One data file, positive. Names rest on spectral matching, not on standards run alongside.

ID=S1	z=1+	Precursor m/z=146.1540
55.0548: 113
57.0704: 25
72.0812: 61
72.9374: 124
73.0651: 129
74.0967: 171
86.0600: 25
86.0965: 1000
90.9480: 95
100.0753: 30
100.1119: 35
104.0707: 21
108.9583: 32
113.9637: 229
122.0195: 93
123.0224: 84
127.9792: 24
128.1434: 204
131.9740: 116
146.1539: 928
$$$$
Likely formula C8H19NO ([M+H]+, ion C8H20NO+). tR 0.4 min.
Assigned peaks: m/z 55.0548 C4H7+; m/z 72.0812 C4H10N+; m/z 73.0651 C4H9O+; m/z 74.0967 C4H12N+; m/z 86.0965 C5H12N+; m/z 128.1434 C8H18N+; m/z 146.1539 C8H20NO+ precursor

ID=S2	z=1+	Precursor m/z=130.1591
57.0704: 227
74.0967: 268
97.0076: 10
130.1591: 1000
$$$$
The ion is C8H20N+. tR 1.6 min.
Assigned peaks: m/z 57.0704 C4H9+; m/z 74.0967 C4H12N+; m/z 130.1591 C8H20N+ precursor

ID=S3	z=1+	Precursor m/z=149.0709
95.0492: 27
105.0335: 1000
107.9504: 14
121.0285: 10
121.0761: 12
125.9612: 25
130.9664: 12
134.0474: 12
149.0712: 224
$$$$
Likely formula C8H8N2O ([M+H]+, ion C8H9N2O+). tR 2.8 min.
Assigned peaks: m/z 105.0335 C7H5O+; m/z 149.0712 C8H9N2O+ precursor
Possible structures for C8H8N2O [M+H]+ (probability): 5-methyl-1,3-dihydrobenzimidazol-2-one, Cc1ccc2[nH]c(=O)[nH]c2c1 0.28; 4-methyl-1,3-dihydrobenzimidazol-2-one, Cc1cccc2[nH]c(=O)[nH]c12 0.05; none of these 0.67

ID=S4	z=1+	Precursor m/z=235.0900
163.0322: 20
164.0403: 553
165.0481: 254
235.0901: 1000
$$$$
Likely formula C12H14N2OS ([M+H]+, ion C12H15N2OS+). tR 3.1 min.
Assigned peaks: m/z 164.0403 C8H8N2S+•; m/z 165.0481 C8H9N2S+; m/z 235.0901 C12H15N2OS+ precursor
Possible structures for C12H14N2OS [M+H]+ (probability): 3-[(6-methyl-1H-benzimidazol-2-yl)sulfanyl]butan-2-one, CC(=O)C(C)Sc1nc2ccc(C)cc2[nH]1 0.26; none of these 0.74

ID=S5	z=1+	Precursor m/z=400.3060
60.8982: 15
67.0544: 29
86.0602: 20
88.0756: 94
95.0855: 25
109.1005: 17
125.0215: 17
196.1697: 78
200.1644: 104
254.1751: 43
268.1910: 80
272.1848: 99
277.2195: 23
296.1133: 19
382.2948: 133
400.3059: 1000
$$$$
The ion is C22H42NO5+. tR 3.8 min.
Assigned peaks: m/z 67.0544 C5H7+; m/z 86.0602 C4H8NO+; m/z 88.0756 C4H10NO+; m/z 95.0855 C7H11+; m/z 109.1005 C8H13+; m/z 196.1697 C12H22NO+; m/z 200.1644 C11H22NO2+; m/z 254.1751 C14H24NO3+; m/z 268.1910 C15H26NO3+; m/z 272.1848 C14H26NO4+; m/z 382.2948 C22H40NO4+; m/z 400.3059 C22H42NO5+ precursor

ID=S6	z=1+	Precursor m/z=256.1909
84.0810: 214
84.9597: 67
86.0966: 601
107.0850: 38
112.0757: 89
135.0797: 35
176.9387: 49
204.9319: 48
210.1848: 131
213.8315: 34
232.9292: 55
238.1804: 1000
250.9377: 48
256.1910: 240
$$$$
Likely formula C14H25NO3 ([M+H]+, ion C14H26NO3+). tR 4.2 min.
Assigned peaks: m/z 84.0810 C5H10N+; m/z 86.0966 C5H12N+; m/z 112.0757 C6H10NO+; m/z 210.1848 C13H24NO+; m/z 238.1804 C14H24NO2+; m/z 256.1910 C14H26NO3+ precursor
Possible structures for C14H25NO3 [M+H]+ (probability): O=C(O)CCCCCCCC(=O)N1CCCCC1 (in silico) 0.20; none of these 0.80

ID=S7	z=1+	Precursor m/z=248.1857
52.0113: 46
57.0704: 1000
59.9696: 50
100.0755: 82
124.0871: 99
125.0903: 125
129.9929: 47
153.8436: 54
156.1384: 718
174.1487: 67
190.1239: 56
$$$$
Likely formula C12H25NO4 ([M+H]+, ion C12H26NO4+). tR 4.4 min.
Assigned peaks: m/z 57.0704 C4H9+; m/z 100.0755 C5H10NO+; m/z 156.1384 C9H18NO+; m/z 174.1487 C9H20NO2+

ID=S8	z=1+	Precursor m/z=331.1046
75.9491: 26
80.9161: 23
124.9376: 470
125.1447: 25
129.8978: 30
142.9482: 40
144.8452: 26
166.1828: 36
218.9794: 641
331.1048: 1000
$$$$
Unknown. tR 4.7 min.

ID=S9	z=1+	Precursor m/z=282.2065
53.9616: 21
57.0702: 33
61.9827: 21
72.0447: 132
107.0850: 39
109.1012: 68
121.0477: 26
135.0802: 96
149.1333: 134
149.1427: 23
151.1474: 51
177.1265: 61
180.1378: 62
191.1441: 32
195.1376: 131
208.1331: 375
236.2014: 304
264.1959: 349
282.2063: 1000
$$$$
Likely formula C16H27NO3 ([M+H]+, ion C16H28NO3+). tR 4.7 min.
Assigned peaks: m/z 57.0702 C4H9+; m/z 72.0447 C3H6NO+; m/z 107.0850 C8H11+; m/z 109.1012 C8H13+; m/z 135.0802 C9H11O+; m/z 149.1333 C11H17+; m/z 151.1474 C11H19+; m/z 177.1265 C12H17O+; m/z 180.1378 C11H18NO+; m/z 191.1441 C13H19O+; m/z 195.1376 C12H19O2+; m/z 208.1331 C12H18NO2+; m/z 236.2014 C15H26NO+; m/z 264.1959 C16H26NO2+; m/z 282.2063 C16H28NO3+ precursor

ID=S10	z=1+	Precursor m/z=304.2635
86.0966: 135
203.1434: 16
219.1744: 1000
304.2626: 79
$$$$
Likely formula C20H33NO ([M+H]+, ion C20H34NO+). tR 4.8 min.
Assigned peaks: m/z 86.0966 C5H12N+; m/z 219.1744 C15H23O+; m/z 304.2626 C20H34NO+ precursor
Possible structures for C20H33NO [M+H]+ (probability): 2,6-ditert-butyl-4-(piperidin-1-ylmethyl)phenol, CC(C)(C)c1cc(CN2CCCCC2)cc(C(C)(C)C)c1O 0.39; 2,6-ditert-butyl-4-[(cyclopentylamino)methyl]phenol, CC(C)(C)c1cc(CNC2CCCC2)cc(C(C)(C)C)c1O 0.04; none of these 0.57

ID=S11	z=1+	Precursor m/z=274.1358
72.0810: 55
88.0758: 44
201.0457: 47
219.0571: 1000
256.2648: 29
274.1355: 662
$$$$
Unknown. tR 4.9 min.

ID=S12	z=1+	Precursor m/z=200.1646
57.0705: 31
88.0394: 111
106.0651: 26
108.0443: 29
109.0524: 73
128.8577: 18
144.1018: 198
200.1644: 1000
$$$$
Likely formula C11H21NO2 ([M+H]+, ion C11H22NO2+). tR 4.9 min.
Assigned peaks: m/z 57.0705 C4H9+; m/z 88.0394 C3H6NO2+; m/z 106.0651 C7H8N+; m/z 144.1018 C7H14NO2+; m/z 200.1644 C11H22NO2+ precursor

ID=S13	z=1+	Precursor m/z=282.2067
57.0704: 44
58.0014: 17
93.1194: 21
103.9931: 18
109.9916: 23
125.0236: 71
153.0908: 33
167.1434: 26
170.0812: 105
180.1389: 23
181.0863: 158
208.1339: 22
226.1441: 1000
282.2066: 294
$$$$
Likely formula C16H27NO3 ([M+H]+, ion C16H28NO3+). tR 5.1 min.
Assigned peaks: m/z 57.0704 C4H9+; m/z 125.0236 C6H5O3+; m/z 170.0812 C8H12NO3+; m/z 181.0863 C10H13O3+; m/z 226.1441 C12H20NO3+; m/z 282.2066 C16H28NO3+ precursor

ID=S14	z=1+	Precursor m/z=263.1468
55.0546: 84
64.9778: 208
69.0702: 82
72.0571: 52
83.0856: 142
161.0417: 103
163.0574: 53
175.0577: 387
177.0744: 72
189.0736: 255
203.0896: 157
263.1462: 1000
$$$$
The ion is C16H23OS+. tR 5.4 min.
Assigned peaks: m/z 55.0546 C4H7+; m/z 69.0702 C5H9+; m/z 83.0856 C6H11+; m/z 161.0417 C10H9S+; m/z 163.0574 C10H11S+; m/z 175.0577 C11H11S+; m/z 189.0736 C12H13S+; m/z 203.0896 C13H15S+; m/z 263.1462 C16H23OS+ precursor

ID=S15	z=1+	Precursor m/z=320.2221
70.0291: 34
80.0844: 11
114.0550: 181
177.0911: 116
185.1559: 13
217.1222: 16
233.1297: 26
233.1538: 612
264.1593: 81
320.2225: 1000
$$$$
Likely formula C19H29NO3 ([M+H]+, ion C19H30NO3+). tR 5.6 min.
Assigned peaks: m/z 70.0291 C3H4NO+; m/z 114.0550 C5H8NO2+; m/z 177.0911 C11H13O2+; m/z 233.1538 C15H21O2+; m/z 264.1593 C15H22NO3+; m/z 320.2225 C19H30NO3+ precursor
Possible structures for C19H29NO3 [M+H]+ (probability): (3,5-ditert-butyl-4-hydroxyphenyl)-morpholin-4-ylmethanone, CC(C)(C)c1cc(C(=O)N2CCOCC2)cc(C(C)(C)C)c1O 0.48; none of these 0.52

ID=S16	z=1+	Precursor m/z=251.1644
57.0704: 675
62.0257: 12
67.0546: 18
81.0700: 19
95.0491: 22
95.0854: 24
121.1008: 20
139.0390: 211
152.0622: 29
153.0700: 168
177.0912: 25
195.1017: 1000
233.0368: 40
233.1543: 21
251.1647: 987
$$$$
3,5-Di-Tert-Butyl-4-Hydroxybenzoic Acid, C15H22O3, [M+H]+, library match (level 2). SMILES Oc1c(C(C)(C)C)cc(C(=O)O)cc1C(C)(C)C. tR 5.6 min.
Assigned peaks: m/z 57.0704 C4H9+; m/z 95.0491 C6H7O+; m/z 139.0390 C7H7O3+; m/z 177.0912 C11H13O2+; m/z 195.1017 C11H15O3+; m/z 233.1543 C15H21O2+; m/z 251.1647 C15H23O3+ precursor

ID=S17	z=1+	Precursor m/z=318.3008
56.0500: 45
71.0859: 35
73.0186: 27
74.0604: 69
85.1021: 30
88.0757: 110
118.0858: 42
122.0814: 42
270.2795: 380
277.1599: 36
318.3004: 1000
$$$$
The ion is C18H40NO3+. tR 5.8 min.
Assigned peaks: m/z 56.0500 C3H6N+; m/z 71.0859 C5H11+; m/z 74.0604 C3H8NO+; m/z 85.1021 C6H13+; m/z 88.0757 C4H10NO+; m/z 118.0858 C5H12NO2+; m/z 122.0814 C4H12NO3+; m/z 270.2795 C17H36NO+; m/z 318.3004 C18H40NO3+ precursor
Possible structures for C18H39NO3 [M+H]+ (probability): N,N-bis(2-hydroxyethyl)tetradecan-1-amine oxide, CCCCCCCCCCCCCC[N+]([O-])(CCO)CCO 0.27; none of these 0.73

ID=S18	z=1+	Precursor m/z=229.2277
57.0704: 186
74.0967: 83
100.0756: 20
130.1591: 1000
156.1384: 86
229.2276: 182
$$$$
Likely formula C13H28N2O ([M+H]+, ion C13H29N2O+). tR 5.9 min.
Assigned peaks: m/z 57.0704 C4H9+; m/z 74.0967 C4H12N+; m/z 130.1591 C8H20N+; m/z 156.1384 C9H18NO+; m/z 229.2276 C13H29N2O+ precursor
Possible structures for C13H28N2O [M+H]+ (probability): 1,1,3-tributylurea, CCCCNC(=O)N(CCCC)CCCC 0.28; none of these 0.72

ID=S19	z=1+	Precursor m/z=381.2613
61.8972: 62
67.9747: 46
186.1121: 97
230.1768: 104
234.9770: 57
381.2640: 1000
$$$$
Not annotated. tR 5.9 min.

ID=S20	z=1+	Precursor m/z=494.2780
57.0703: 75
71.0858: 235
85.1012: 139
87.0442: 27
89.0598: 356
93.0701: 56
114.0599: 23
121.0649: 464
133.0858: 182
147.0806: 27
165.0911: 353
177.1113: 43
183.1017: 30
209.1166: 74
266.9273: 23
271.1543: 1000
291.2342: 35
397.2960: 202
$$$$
Likely formula C23H40O8S ([M+NH4]+, ion C23H44NO8S+). tR 6.3 min.
Assigned peaks: m/z 57.0703 C4H9+; m/z 71.0858 C5H11+; m/z 85.1012 C6H13+; m/z 89.0598 C4H9O2+; m/z 93.0701 C7H9+; m/z 121.0649 C8H9O+; m/z 133.0858 C6H13O3+; m/z 165.0911 C10H13O2+; m/z 177.1113 C8H17O4+; m/z 209.1166 C12H17O3+; m/z 271.1543 C14H23O5+; m/z 397.2960 C23H41O5+
Possible structures for C23H40O8S [M+NH4]+ (probability): CCCCCCCCCc1ccc(OCCOCCOCCOCCOS(=O)(=O)O)cc1 0.30; CCCCCCC(C)(C)c1ccc(OCCOCCOCCOCCOS(=O)(=O)O)cc1 (in silico) 0.08; none of these 0.62

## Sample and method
Source given for the study: environmental samples
Acquired on: Q Exactive
Sample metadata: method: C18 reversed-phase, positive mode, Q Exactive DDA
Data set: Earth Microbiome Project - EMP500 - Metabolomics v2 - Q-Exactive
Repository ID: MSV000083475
